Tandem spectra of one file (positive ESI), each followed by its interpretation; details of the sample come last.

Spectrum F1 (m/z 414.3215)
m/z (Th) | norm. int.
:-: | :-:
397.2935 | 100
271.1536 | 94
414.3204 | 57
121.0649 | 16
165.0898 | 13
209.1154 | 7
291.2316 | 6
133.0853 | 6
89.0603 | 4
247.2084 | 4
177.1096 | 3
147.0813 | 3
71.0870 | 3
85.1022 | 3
Ion C23H44NO5+, likely [M+NH4]+ of C23H40O5; structure open. Confidence 0.95. RT 1.6 min.
Candidates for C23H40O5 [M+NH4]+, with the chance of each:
  CCCCCCC(C)(C)c1ccc(OCCOCCOCCOCCO)cc1 0.30
  something else 0.70
Peaks:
  414.3204: C23H44NO5+ precursor
  397.2935: C23H41O5+
  271.1536: C14H23O5+
  121.0649: C8H9O+

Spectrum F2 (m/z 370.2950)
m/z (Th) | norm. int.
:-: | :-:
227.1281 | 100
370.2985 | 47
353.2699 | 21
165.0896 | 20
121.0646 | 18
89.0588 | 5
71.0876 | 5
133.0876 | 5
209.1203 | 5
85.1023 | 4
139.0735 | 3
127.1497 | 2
Ion C21H40NO4+, likely [M+NH4]+ of C21H36O4; structure open. Confidence 0.99. RT 1.7 min.
Candidates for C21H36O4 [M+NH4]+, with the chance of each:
  CCCCCCC(C)(C)c1ccc(OCCOCCOCCO)cc1 0.43
  2-[2-[2-(4-nonylphenoxy)ethoxy]ethoxy]ethanol, CCCCCCCCCc1ccc(OCCOCCOCCO)cc1 0.03
  something else 0.54
Peaks:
  370.2985: C21H40NO4+ precursor
  353.2699: C21H37O4+
  227.1281: C12H19O4+
  121.0646: C8H9O+

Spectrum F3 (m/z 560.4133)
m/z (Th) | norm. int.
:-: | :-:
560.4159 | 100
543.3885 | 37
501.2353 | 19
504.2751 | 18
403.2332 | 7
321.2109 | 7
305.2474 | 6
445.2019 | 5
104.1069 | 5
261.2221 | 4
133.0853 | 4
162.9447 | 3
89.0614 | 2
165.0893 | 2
Ion C30H58NO8+, likely [M+NH4]+ of C30H54O8; structure open. Confidence 0.91. RT 1.8 min.
Candidates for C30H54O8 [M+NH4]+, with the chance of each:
  CCCCCCCCCCc1ccc(OCCOCCOCCOCCOCCOCCOCCO)cc1 (in silico) 0.11
  CCCCCCCC(C)(C)c1ccc(OCCOCCOCCOCCOCCOCCOCCO)cc1 (in silico) 0.04
  something else 0.85
Peaks:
  560.4159: C30H58NO8+ precursor
  543.3885: C30H55O8+
  403.2332: C20H35O8+
  305.2474: C20H33O2+
  261.2221: C18H29O+

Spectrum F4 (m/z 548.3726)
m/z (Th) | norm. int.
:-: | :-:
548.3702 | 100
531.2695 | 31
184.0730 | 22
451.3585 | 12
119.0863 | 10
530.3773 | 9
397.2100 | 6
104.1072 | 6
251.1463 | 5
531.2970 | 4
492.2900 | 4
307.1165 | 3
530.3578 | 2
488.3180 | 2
Level 3: LPC 20:2 | C28H54NO7P | [M+H]+. RT 2.1 min.
Peaks:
  548.3702: C28H55NO7P+ precursor
  530.3578: C28H53NO6P+
  184.0730: C5H15NO4P+
  119.0863: C9H11+
  104.1072: C5H14NO+

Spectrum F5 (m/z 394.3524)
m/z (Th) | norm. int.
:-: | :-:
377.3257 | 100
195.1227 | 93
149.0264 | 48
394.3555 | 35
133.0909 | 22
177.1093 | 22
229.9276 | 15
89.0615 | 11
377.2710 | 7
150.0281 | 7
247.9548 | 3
Ion C21H48NO5+, likely [M+NH4]+ of C21H44O5; structure open. Class: Organooxygen compounds. Confidence 0.92. RT 2.4 min.
Candidates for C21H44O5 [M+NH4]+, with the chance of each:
  2-[2-[2-(2-tridecoxyethoxy)ethoxy]ethoxy]ethanol, CCCCCCCCCCCCCOCCOCCOCCOCCO 0.19
  2-[2-[2-[2-(11-methyldodecoxy)ethoxy]ethoxy]ethoxy]ethanol, CC(C)CCCCCCCCCCOCCOCCOCCOCCO 0.03
  something else 0.78
Peaks:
  394.3555: C21H48NO5+ precursor
  377.3257: C21H45O5+
  195.1227: C8H19O5+

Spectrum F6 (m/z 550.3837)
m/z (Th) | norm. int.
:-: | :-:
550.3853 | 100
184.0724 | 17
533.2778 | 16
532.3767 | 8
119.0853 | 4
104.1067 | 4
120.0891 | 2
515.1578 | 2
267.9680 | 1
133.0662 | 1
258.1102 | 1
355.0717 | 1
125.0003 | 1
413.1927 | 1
[M+H]+ of LPC 20:1, C28H56NO7P (rule-based lipid annotation). RT 2.7 min.
Peaks:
  550.3853: C28H57NO7P+ precursor
  532.3767: C28H55NO6P+
  184.0724: C5H15NO4P+
  119.0853: C9H11+
  104.1067: C5H14NO+

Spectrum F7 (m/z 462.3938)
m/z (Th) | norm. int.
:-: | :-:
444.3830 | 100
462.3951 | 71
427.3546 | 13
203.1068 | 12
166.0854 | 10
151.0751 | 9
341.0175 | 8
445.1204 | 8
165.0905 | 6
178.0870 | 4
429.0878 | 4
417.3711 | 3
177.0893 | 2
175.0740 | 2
Ion formula probably C29H52NO3+. Confidence 0.67. RT 4.2 min.
Peaks:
  462.3951: C29H52NO3+ precursor
  444.3830: C29H50NO2+
  427.3546: C29H47O2+
  203.1068: C13H15O2+
  178.0870: C10H12NO2+
  166.0854: C9H12NO2+
  165.0905: C10H13O2+
  151.0751: C9H11O2+

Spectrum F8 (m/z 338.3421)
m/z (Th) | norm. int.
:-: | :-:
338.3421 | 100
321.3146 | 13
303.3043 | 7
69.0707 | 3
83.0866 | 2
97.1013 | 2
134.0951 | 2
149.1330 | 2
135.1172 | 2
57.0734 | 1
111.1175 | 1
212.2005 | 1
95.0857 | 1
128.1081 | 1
Composition C22H44NO+; not identified further. Class: Fatty Acyls. Confidence 1.00. RT 4.5 min.
Peaks:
  338.3421: C22H44NO+ precursor
  321.3146: C22H41O+
  303.3043: C22H39+
  212.2005: C13H26NO+
  149.1330: C11H17+
  135.1172: C10H15+
  128.1081: C7H14NO+
  111.1175: C8H15+
  97.1013: C7H13+
  95.0857: C7H11+
  83.0866: C6H11+
  69.0707: C5H9+

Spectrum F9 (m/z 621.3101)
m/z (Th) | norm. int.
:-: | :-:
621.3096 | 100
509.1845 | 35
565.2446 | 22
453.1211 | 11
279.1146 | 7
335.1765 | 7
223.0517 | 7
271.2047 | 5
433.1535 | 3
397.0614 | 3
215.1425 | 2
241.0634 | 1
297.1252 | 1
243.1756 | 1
Ion C33H51O7P2+, likely [M+H]+ of C33H50O7P2; structure open. Class: Benzene and substituted derivatives. Confidence 0.94. RT 4.8 min.
Candidates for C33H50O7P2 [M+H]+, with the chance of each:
  CC(C)(C)c1ccc(OP2OCC3(CO2)COP(=O)(Oc2ccc(C(C)(C)C)cc2C(C)(C)C)OC3)c(C(C)(C)C)c1 0.30
  CC(C)(C)c1ccc(OP2(=O)OCC3(CO2)COP(=O)(c2ccc(C(C)(C)C)cc2C(C)(C)C)OC3)c(C(C)(C)C)c1 (in silico) 0.04
  something else 0.66
Peaks:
  621.3096: C33H51O7P2+ precursor
  565.2446: C29H43O7P2+
  509.1845: C25H35O7P2+
  453.1211: C21H27O7P2+
  433.1535: C19H31O7P2+
  397.0614: C17H19O7P2+
  279.1146: C15H20O3P+
  271.2047: C19H27O+
  223.0517: C11H12O3P+
  215.1425: C15H19O+

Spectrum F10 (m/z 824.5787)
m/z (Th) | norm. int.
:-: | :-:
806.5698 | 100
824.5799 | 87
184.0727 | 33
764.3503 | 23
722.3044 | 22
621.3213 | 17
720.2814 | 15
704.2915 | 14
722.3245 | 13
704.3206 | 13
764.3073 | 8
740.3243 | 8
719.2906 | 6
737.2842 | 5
Not annotated. RT 4.8 min.

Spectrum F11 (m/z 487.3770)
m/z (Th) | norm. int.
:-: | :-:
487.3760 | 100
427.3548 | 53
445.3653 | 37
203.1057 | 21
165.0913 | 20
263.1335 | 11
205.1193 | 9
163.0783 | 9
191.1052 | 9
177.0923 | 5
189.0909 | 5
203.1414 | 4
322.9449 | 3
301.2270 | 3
Composition C31H51O4+; not identified further. Class: Prenol lipids. Confidence 1.00. RT 4.9 min.
Peaks:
  487.3760: C31H51O4+ precursor
  445.3653: C29H49O3+
  427.3548: C29H47O2+
  203.1057: C13H15O2+
  189.0909: C12H13O2+
  177.0923: C11H13O2+
  165.0913: C10H13O2+

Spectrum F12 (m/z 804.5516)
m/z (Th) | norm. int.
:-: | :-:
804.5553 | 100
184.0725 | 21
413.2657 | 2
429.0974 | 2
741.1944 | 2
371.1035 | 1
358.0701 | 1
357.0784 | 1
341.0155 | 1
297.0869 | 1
[M+H]+ of PC 38:7, C46H78NO8P (rule-based lipid annotation). RT 5.5 min.
Peaks:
  804.5553: C46H79NO8P+ precursor
  413.2657: C19H42O7P+
  371.1035: C20H20O5P+
  297.0869: C14H18O5P+
  184.0725: C5H15NO4P+

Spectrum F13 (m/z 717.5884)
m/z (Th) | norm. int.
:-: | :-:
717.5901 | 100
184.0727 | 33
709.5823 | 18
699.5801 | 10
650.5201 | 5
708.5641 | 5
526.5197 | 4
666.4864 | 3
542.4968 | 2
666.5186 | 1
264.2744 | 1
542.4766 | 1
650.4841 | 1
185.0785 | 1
sphingomyelin; SM 35:1;O2; C40H81N2O6P; [M+H]+. Sum composition; the individual chains are not resolved. RT 5.8 min.
Peaks:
  717.5901: C40H82N2O6P+ precursor
  699.5801: C40H80N2O5P+
  526.5197: C33H68NO3+
  184.0727: C5H15NO4P+

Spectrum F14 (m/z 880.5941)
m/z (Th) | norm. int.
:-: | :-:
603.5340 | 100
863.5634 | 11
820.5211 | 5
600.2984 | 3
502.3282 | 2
Fragments are those of a phosphatidylinositol. Mass fits PI 36:2, C45H83O13P, as [M+NH4]+. RT 6.0 min.
Peaks:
  863.5634: C45H84O13P+
  603.5340: C39H71O4+

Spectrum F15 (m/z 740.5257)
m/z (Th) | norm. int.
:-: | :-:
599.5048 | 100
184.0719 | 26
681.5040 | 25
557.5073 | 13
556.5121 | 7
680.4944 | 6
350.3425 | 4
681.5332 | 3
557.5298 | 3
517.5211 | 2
Composition C41H75NO8P+; not identified further. Class: Glycerophospholipids. Confidence 0.99. RT 6.1 min.
Peaks:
  599.5048: C39H67O4+
  557.5073: C34H70O3P+
  556.5121: C37H66NO2+
  350.3425: C23H44NO+

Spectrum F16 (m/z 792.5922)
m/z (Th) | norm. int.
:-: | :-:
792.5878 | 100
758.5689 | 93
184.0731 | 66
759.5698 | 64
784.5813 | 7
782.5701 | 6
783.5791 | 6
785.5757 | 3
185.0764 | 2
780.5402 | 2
Lipid: PC O-38:6 (C46H82NO7P, [M+H]+). RT 6.3 min.
Peaks:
  792.5878: C46H83NO7P+ precursor
  184.0731: C5H15NO4P+

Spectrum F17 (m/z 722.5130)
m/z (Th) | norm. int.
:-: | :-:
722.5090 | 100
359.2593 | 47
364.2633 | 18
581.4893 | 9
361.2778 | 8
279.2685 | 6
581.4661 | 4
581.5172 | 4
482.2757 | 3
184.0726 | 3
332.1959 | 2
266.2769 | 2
Composition C41H73NO7P+; not identified further. Class: Glycerophospholipids. Confidence 1.00. RT 6.3 min.
Peaks:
  722.5090: C41H73NO7P+ precursor
  361.2778: C26H35N+•
  359.2593: C23H35O3+
  279.2685: C19H35O+
  184.0726: C5H15NO4P+

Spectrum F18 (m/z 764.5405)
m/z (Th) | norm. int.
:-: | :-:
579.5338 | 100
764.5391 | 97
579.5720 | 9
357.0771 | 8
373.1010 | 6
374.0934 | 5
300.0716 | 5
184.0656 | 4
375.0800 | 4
[M+H]+ of PS 34:0, C40H78NO10P (rule-based lipid annotation). RT 6.5 min.
Peaks:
  764.5391: C40H79NO10P+ precursor
  579.5720: C38H75O3+
  579.5338: C37H71O4+

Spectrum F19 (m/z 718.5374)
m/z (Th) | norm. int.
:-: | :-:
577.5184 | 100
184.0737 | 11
Composition C39H77NO8P+; not identified further. Class: Glycerophospholipids. Confidence 0.98. RT 6.8 min.
Peaks:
  577.5184: C37H69O4+
  184.0737: C5H15NO4P+

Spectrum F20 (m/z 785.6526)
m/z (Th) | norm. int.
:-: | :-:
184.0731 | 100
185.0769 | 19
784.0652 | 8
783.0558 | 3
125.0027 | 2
Lipid: SM 40:2;O2 (C45H89N2O6P, [M+H]+). RT 6.9 min.
Peaks:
  184.0731: C5H15NO4P+

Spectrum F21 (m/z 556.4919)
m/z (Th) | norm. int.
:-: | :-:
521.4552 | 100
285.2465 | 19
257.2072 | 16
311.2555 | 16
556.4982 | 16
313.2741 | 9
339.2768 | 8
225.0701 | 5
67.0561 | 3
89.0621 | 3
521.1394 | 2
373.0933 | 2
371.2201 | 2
Ion C33H66NO5+, likely [M+NH4]+ of C33H62O5; structure open. Confidence 0.96. RT 7.0 min.
Peaks:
  556.4982: C33H66NO5+ precursor
  521.4552: C33H61O4+
  313.2741: C19H37O3+
  285.2465: C20H31N+•

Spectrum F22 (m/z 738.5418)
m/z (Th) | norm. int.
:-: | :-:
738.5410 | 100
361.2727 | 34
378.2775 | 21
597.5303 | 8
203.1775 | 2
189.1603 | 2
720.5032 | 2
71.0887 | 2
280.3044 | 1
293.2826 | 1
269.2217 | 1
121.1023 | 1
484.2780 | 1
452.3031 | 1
Ion C42H77NO7P+, likely [M+H]+ of C42H76NO7P; structure open. Class: Glycerophospholipids. Confidence 0.99. RT 7.0 min.
Peaks:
  738.5410: C42H77NO7P+ precursor
  361.2727: C23H37O3+

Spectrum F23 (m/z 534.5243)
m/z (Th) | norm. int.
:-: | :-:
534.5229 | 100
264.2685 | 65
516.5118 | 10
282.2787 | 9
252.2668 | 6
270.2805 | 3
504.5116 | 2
Composition C35H68NO2+; not identified further. Class: Sphingolipids. Confidence 1.00. RT 7.2 min.
Peaks:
  534.5229: C35H68NO2+ precursor
  516.5118: C35H66NO+
  282.2787: C18H36NO+
  270.2805: C17H36NO+
  264.2685: C18H34N+

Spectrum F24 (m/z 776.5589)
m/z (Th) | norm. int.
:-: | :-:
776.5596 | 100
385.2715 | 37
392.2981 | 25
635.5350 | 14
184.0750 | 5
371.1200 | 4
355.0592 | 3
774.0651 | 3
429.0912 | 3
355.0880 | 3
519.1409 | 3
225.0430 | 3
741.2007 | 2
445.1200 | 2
Composition C45H79NO7P+; not identified further. Confidence 1.00. RT 7.2 min.
Peaks:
  776.5596: C45H79NO7P+ precursor
  385.2715: C18H42O6P+
  184.0750: C12H10NO+

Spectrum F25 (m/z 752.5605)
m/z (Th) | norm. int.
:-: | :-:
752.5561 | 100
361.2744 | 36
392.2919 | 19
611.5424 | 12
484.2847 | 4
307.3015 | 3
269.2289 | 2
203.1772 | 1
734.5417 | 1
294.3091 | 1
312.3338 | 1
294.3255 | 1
Lipid PE O-38:5 (C43H78NO7P, [M+H]+); chains and positions are not fixed. Confidence 0.99. RT 7.3 min.
Peaks:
  752.5561: C43H79NO7P+ precursor
  611.5424: C41H71O3+
  484.2847: C25H43NO6P+
  392.2919: C20H43NO4P+
  361.2744: C23H37O3+
  307.3015: C21H39O+

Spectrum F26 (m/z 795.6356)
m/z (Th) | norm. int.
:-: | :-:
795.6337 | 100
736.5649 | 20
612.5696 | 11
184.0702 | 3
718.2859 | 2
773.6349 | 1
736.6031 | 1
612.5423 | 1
Ion C44H89N2NaO6P+, likely [M+Na]+ of C44H89N2O6P; structure open. Class: Sphingolipids. Confidence 0.95. RT 7.5 min.
Peaks:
  795.6337: C44H89N2NaO6P+ precursor
  736.5649: C41H80NNaO6P+

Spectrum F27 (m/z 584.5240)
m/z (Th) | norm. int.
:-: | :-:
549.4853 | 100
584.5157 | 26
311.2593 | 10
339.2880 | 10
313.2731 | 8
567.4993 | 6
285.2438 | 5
Ion C35H70NO5+, likely [M+NH4]+ of C35H66O5; structure open. Confidence 1.00. RT 7.6 min.
Peaks:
  567.4993: C35H67O5+
  549.4853: C35H65O4+
  339.2880: C21H39O3+
  313.2731: C19H37O3+
  311.2593: C19H35O3+
  285.2438: C17H33O3+

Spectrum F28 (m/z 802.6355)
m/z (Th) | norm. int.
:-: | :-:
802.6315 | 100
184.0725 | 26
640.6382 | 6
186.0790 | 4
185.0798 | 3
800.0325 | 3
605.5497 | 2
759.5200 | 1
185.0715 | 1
Level 3: PC 37:1 | C45H88NO8P | [M+H]+. RT 7.6 min.
Peaks:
  802.6315: C45H89NO8P+ precursor
  640.6382: C44H82NO+
  605.5497: C39H73O4+
  185.0798: C9H13O4+
  184.0725: C5H15NO4P+

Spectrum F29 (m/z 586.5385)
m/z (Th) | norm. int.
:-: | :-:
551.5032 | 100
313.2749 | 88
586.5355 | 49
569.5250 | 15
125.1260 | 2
Ion C35H72NO5+, likely [M+NH4]+ of C35H68O5; structure open. Class: Glycerolipids. Confidence 0.99. RT 7.9 min.
Peaks:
  586.5355: C35H72NO5+ precursor
  551.5032: C35H67O4+
  313.2749: C19H37O3+

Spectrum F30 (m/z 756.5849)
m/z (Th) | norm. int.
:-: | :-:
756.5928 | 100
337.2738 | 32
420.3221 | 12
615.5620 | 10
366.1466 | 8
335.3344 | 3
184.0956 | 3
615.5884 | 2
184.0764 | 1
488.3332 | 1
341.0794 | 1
Ion C43H83NO7P+, likely [M+H]+ of C43H82NO7P; structure open. Class: Glycerophospholipids. Confidence 0.96. RT 7.9 min.
Peaks:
  756.5928: C43H83NO7P+ precursor
  420.3221: C22H47NO4P+
  337.2738: C21H37O3+

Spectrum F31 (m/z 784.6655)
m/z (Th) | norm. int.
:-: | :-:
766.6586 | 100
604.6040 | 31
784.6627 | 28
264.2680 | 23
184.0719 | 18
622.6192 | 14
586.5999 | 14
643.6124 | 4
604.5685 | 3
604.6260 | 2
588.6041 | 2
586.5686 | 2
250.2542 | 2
Ion C46H90NO8+, likely [M+H]+ of C46H89NO8; structure open. Class: Sphingolipids. Confidence 0.99. RT 8.0 min.
Peaks:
  784.6627: C46H90NO8+ precursor
  766.6586: C46H88NO7+
  604.6040: C40H78NO2+
  264.2680: C18H34N+

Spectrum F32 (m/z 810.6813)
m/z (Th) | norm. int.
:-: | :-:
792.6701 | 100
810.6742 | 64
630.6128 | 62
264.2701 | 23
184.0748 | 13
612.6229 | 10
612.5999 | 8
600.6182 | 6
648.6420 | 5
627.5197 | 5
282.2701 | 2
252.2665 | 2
Level 3: C48H91NO8 | [M+H]+ | HexCer 18:1;O2/24:1 or isomer. RT 8.0 min.
Peaks:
  810.6742: C48H92NO8+ precursor
  792.6701: C48H90NO7+
  630.6128: C46H78+•
  264.2701: C18H34N+

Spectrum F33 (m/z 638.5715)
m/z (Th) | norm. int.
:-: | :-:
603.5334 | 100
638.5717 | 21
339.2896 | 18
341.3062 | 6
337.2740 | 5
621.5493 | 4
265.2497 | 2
Ion C39H76NO5+, likely [M+NH4]+ of C39H72O5; structure open. Class: Glycerolipids. Confidence 0.98. RT 8.2 min.
Peaks:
  638.5717: C39H76NO5+ precursor
  603.5334: C39H71O4+
  341.3062: C21H41O3+
  339.2896: C21H39O3+
  337.2740: C21H37O3+

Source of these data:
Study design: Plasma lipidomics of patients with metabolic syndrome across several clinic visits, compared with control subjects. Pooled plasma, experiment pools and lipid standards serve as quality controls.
Run type: pooled QC
Study: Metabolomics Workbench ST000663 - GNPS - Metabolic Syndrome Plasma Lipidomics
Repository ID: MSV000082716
